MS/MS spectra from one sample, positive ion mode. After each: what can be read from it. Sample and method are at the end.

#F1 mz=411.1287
91.0549:100[C7H7+] 127.0392:89[C6H7O3+] 161.0598:56[C10H9O2+] 81.0342:38[C5H5O+] 85.0291:32[C4H5O2+] 109.0288:31[C6H5O2+] 187.0602:27[C8H11O5+] 69.0344:22[C4H5O+] 97.0291:17[C5H5O2+] 99.0448:15[C5H7O2+] 171.0441:15[C11H7O2+] 115.0544:9[C9H7+] 145.0493:9[C6H9O4+] 179.0701:9[C10H11O3+] 117.0703:8[C9H9+] 169.0499:7[C8H9O4+] 145.0652:7[C10H9O+] 53.0394:7[C4H5+] 205.0708:6[C8H13O6+] 71.0500:5[C4H7O+] 189.0552:4[C11H9O3+] 133.0645:4[C9H9O+] 305.0994:4 128.0425:3
Assignment: The ion is C19H23O10+. Energy setting: 27.5.

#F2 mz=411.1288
91.0549:100[C7H7+] 127.0393:65[C6H7O3+] 161.0600:33[C10H9O2+] 81.0343:29[C5H5O+] 171.0443:27[C11H7O2+] 109.0289:23[C6H5O2+] 85.0291:22[C4H5O2+] 69.0344:20[C4H5O+] 187.0603:18[C8H11O5+] 97.0291:14[C5H5O2+] 179.0702:12[C10H11O3+] 99.0446:10[C5H7O2+] 143.0492:7[C10H7O+] 115.0544:6[C9H7+] 117.0702:5[C9H9+] 71.0499:4[C4H7O+] 169.0496:4[C8H9O4+] 145.0650:4[C10H9O+] 105.0704:4 53.0394:4 221.0817:4 145.0497:4 81.0707:3 133.0651:3 205.0712:3 95.0862:3 189.0552:3 249.0764:2 231.0650:2
Assignment: The ion is C19H23O10+. Energy setting: 27.5.

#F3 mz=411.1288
91.0549:100[C7H7+] 127.0393:90[C6H7O3+] 161.0600:51[C10H9O2+] 81.0343:45[C5H5O+] 109.0289:31[C6H5O2+] 85.0291:29[C4H5O2+] 187.0605:27[C8H11O5+] 69.0344:23[C4H5O+] 171.0445:20[C11H7O2+] 99.0446:17[C5H7O2+] 97.0291:17[C5H5O2+] 179.0706:10[C10H11O3+] 145.0491:8[C6H9O4+] 115.0551:8[C9H7+] 53.0395:8[C4H5+] 169.0496:8[C8H9O4+] 117.0704:7[C9H9+] 71.0499:6[C4H7O+] 145.0648:6[C10H9O+] 133.0649:5[C9H9O+] 205.0709:5[C8H13O6+] 143.0493:5[C10H7O+] 305.1029:3 55.0187:3 189.0546:3 67.0187:2 95.0860:2 128.0426:2 105.0704:2 199.0758:2
Assignment: The ion is C19H23O10+. Energy setting: 27.5.

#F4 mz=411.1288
91.0549:100[C7H7+] 85.0291:68[C4H5O2+] 127.0393:67[C6H7O3+] 145.0650:38[C10H9O+] 69.0344:29[C4H5O+] 179.0705:26[C10H11O3+] 189.0548:24[C11H9O3+] 117.0703:24[C9H9+] 109.0289:22[C6H5O2+] 81.0343:17[C5H5O+] 187.0603:16[C8H11O5+] 161.0602:16[C10H9O2+] 171.0446:11[C11H7O2+] 97.0290:9[C5H5O2+] 99.0448:6[C5H7O2+] 115.0547:6[C9H7+] 145.0500:5[C6H9O4+] 207.0655:5[C11H11O4+] 95.0862:5[C7H11+] 205.0706:5[C8H13O6+] 81.0704:5[C6H9+] 93.0705:5[C7H9+] 105.0704:5[C8H9+] 155.0606:5 100.1125:4 61.0293:4[C2H5O2+] 143.0492:4[C10H7O+] 119.0858:3 133.0650:3 107.0859:3 107.0496:3 119.0495:3 79.0550:2 109.1017:2 53.0394:2 55.0551:2
Assignment: The ion is C19H23O10+. Energy setting: 27.5.

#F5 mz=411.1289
91.0549:100[C7H7+] 85.0291:77[C4H5O2+] 127.0393:64[C6H7O3+] 145.0649:35[C10H9O+] 69.0344:34[C4H5O+] 189.0547:31[C11H9O3+] 179.0705:31[C10H11O3+] 117.0703:24[C9H9+] 187.0602:23[C8H11O5+] 109.0289:23[C6H5O2+] 171.0444:16[C11H7O2+] 161.0598:15[C10H9O2+] 81.0343:14[C5H5O+] 97.0290:10[C5H5O2+] 99.0446:8[C5H7O2+] 115.0548:6[C9H7+] 143.0495:6[C10H7O+] 205.0708:6[C8H13O6+] 145.0494:6[C6H9O4+] 207.0657:6[C11H11O4+] 61.0293:5[C2H5O2+] 155.0604:5 103.0546:3 169.0495:3 71.0499:3 53.0395:2 119.0501:2
Assignment: The ion is C19H23O10+. Energy setting: 27.5.

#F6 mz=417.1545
167.0705:100[C9H11O3+] 219.0290:55[C11H7O5+] 339.0865:38[C19H15O6+ (C3H10O2 lost)] 165.0184:37[C8H5O4+] 191.0341:35[C10H7O4+] 417.1561:28[C22H25O8+ (precursor)] 285.0758:24[C16H13O5+] 297.0773:22[C17H13O5+] 231.0290:20[C12H7O5+] 177.0184:20[C9H5O4+] 181.0496:18[C9H9O4+] 261.0396:18[C13H9O6+] 147.0442:15[C9H7O2+] 351.0869:15[C20H15O6+ (C2H10O2 lost)] 173.0600:15[C11H9O2+] 387.1443:14[C21H23O7+ (CH2O lost)] 163.0393:12[C9H7O3+] 123.0444:11[C7H7O2+] 121.0288:11[C7H5O2+] 145.0651:8[C10H9O+] 183.0291:8[C8H7O5+] 233.0809:8[C13H13O4+] 243.0291:8[C13H7O5+] 381.0973:7 399.1086:7 189.0184:7 363.0863:7 279.0503:6[C13H11O7+] 117.0703:6[C9H9+] 119.0497:5[C8H7O+] 107.0498:5[C7H7O+] 95.0499:5[C6H7O+] 155.0607:5 249.0394:5[C12H9O6+] 85.0290:4[C4H5O2+] 235.0975:4
Assignment: Tentative composition C22H25O8+. Energy setting: 27.5.

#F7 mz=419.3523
153.0548:100[C8H9O3+] 419.3521:83[C27H47O3+ (precursor)] 125.0600:59[C7H9O2+] 97.0654:17[C6H9O+] 57.0708:17[C4H9+] 69.0708:13[C5H9+] 71.0864:12[C5H11+] 81.0706:12[C6H9+] 137.0599:11[C8H9O2+] 79.0549:11[C6H7+] 95.0861:8[C7H11+] 401.3414:8[C27H45O2+ (H2O lost)] 127.0395:7[C6H7O3+] 109.0651:7[C7H9O+] 83.0499:7[C5H7O+] 55.0551:7[C4H7+] 139.0392:7[C7H7O3+] 107.0496:6[C7H7O+] 83.0862:6[C6H11+] 93.0705:6[C7H9+] 91.0550:5[C7H7+] 141.0545:5[C7H9O3+] 107.0859:5[C8H11+] 85.1018:5[C6H13+] 119.0856:4[C9H11+] 67.0550:4 109.1016:4 167.0706:4 105.0703:4 121.1017:4 205.1229:4 97.1015:4 251.0478:4 111.0442:3 149.1327:3 163.1116:3
Assignment: The ion is C27H47O3+. Energy setting: 27.5.

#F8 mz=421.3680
137.0600:100[C8H9O2+] 81.0707:41[C6H9+] 125.0601:24[C7H9O2+] 69.0708:16[C5H9+] 57.0708:14[C4H9+] 109.0652:14[C7H9O+] 83.0863:10[C6H11+] 55.0188:10[C3H3O+] 71.0865:10[C5H11+] 95.0862:8[C7H11+] 55.0551:8[C4H7+] 79.0552:7[C6H7+] 97.1016:7[C7H13+] 161.1329:6[C12H17+] 109.1019:5[C8H13+] 107.0861:5[C8H11+] 85.1018:5[C6H13+] 155.0703:5[C8H11O3+] 93.0704:5[C7H9+] 67.0550:4[C5H7+] 175.1118:4[C12H15O+] 193.1227:4[C12H17O2+] 133.1014:4 105.0704:4 123.1168:4 97.0654:3 119.0857:3 121.1016:3 111.1173:3 123.0811:3 135.1170:3 385.3469:3 91.0549:3 151.0748:3 161.0959:3 130.1589:3
Assignment: The ion is C27H49O3+. Likely class: Prenol lipids. Energy setting: 27.5.

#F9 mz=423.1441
131.0494:100[C9H7O+] 103.0547:43[C8H7+] 179.1432:6 123.0808:2 149.0597:2 331.2639:2 81.0706:2
Assignment: The ion is C24H23O7+. Energy setting: 27.5.

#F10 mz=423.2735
81.0707:100[C6H9+] 67.0551:93[C5H7+] 93.0706:82[C7H9+] 79.0550:76[C6H7+] 95.0861:71[C7H11+] 91.0549:60[C7H7+] 107.0861:51[C8H11+] 121.1017:45[C9H13+] 105.0704:45[C8H9+] 119.0860:43[C9H11+] 81.0343:42[C5H5O+] 131.0857:41[C10H11+] 69.0343:39[C4H5O+] 109.1016:36[C8H13+] 261.2213:34[C18H29O+] 69.0708:33[C5H9+] 55.0551:30[C4H7+] 133.1015:28[C10H13+] 135.1172:28[C10H15+] 159.1176:27[C12H15+] 117.0703:27[C9H9+] 145.1011:27[C11H13+] 147.1172:26[C11H15+] 387.2535:24[C24H35O4+ (2 H2O lost)] 405.2651:22[C24H37O5+ (H2O lost)] 369.2437:21[C24H33O3+ (3 H2O lost)] 97.0289:21[C5H5O2+] 173.1323:19[C13H17+] 143.0860:18[C11H11+] 85.0291:17[C4H5O2+] 149.1328:17[C11H17+] 303.2319:16[C20H31O2+] 95.0498:15[C6H7O+] 161.1328:15[C12H17+] 123.0810:15[C8H11O+] 259.2062:14[C18H27O+]
Assignment: The ion is C24H39O6+. Energy setting: 27.5.

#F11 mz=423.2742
81.0706:100[C6H9+] 165.0913:89[C10H13O2+] 81.0342:86[C5H5O+] 67.0551:70[C5H7+] 95.0862:67[C7H11+] 93.0704:61[C7H9+] 69.0343:52[C4H5O+] 79.0550:47[C6H7+] 107.0859:43[C8H11+] 109.1018:37[C8H13+] 69.0707:34[C5H9+] 121.1016:33[C9H13+] 105.0704:31[C8H9+] 91.0549:29[C7H7+] 119.0859:28[C9H11+] 135.1171:21[C10H15+] 149.1327:20[C11H17+] 55.0551:19[C4H7+] 133.1014:15[C10H13+] 131.0860:15[C10H11+] 147.1166:15[C11H15+] 137.0962:14[C9H13O+] 99.0445:14[C5H7O2+] 53.0394:14[C4H5+] 123.1171:13[C9H15+] 205.1228:12[C13H17O2+] 261.2216:12[C18H29O+] 145.1014:12[C11H13+] 173.1326:12[C13H17+] 109.0289:11[C6H5O2+] 163.1482:11[C12H19+] 83.0862:10[C6H11+] 85.0291:10[C4H5O2+] 161.1326:10[C12H17+] 405.3514:9 159.1171:9[C12H15+]
Assignment: The ion is C24H39O6+. Energy setting: 27.5.

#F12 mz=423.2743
81.0706:100[C6H9+] 67.0551:97[C5H7+] 93.0705:89[C7H9+] 95.0861:83[C7H11+] 79.0549:72[C6H7+] 91.0548:70[C7H7+] 119.0859:60[C9H11+] 107.0860:57[C8H11+] 105.0703:54[C8H9+] 121.1015:44[C9H13+] 133.1015:44[C10H13+] 81.0342:40[C5H5O+] 109.1016:37[C8H13+] 69.0343:37[C4H5O+] 131.0858:35[C10H11+] 145.1012:35[C11H13+] 147.1169:34[C11H15+] 55.0551:34[C4H7+] 69.0707:32[C5H9+] 159.1169:29[C12H15+] 405.2633:29 261.2215:28[C18H29O+] 117.0702:26[C9H9+] 135.1171:26[C10H15+] 369.2431:24[C24H33O3+ (3 H2O lost)] 161.1327:24[C12H17+] 173.1328:21[C13H17+] 423.2681:20 149.1329:19[C11H17+] 259.2058:19[C18H27O+] 303.2325:19[C20H31O2+] 387.2524:18 129.0699:17[C10H9+] 83.0499:16[C5H7O+] 85.0289:16[C4H5O2+] 157.1013:15[C12H13+]
Assignment: The ion is C24H39O6+. Energy setting: 27.5.

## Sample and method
Study organism: Arundina graminifolia
MS platform: Q Exactive
Data set: Reference metabolome of Arundina graminifolia, several tissues, redundant spectra removed
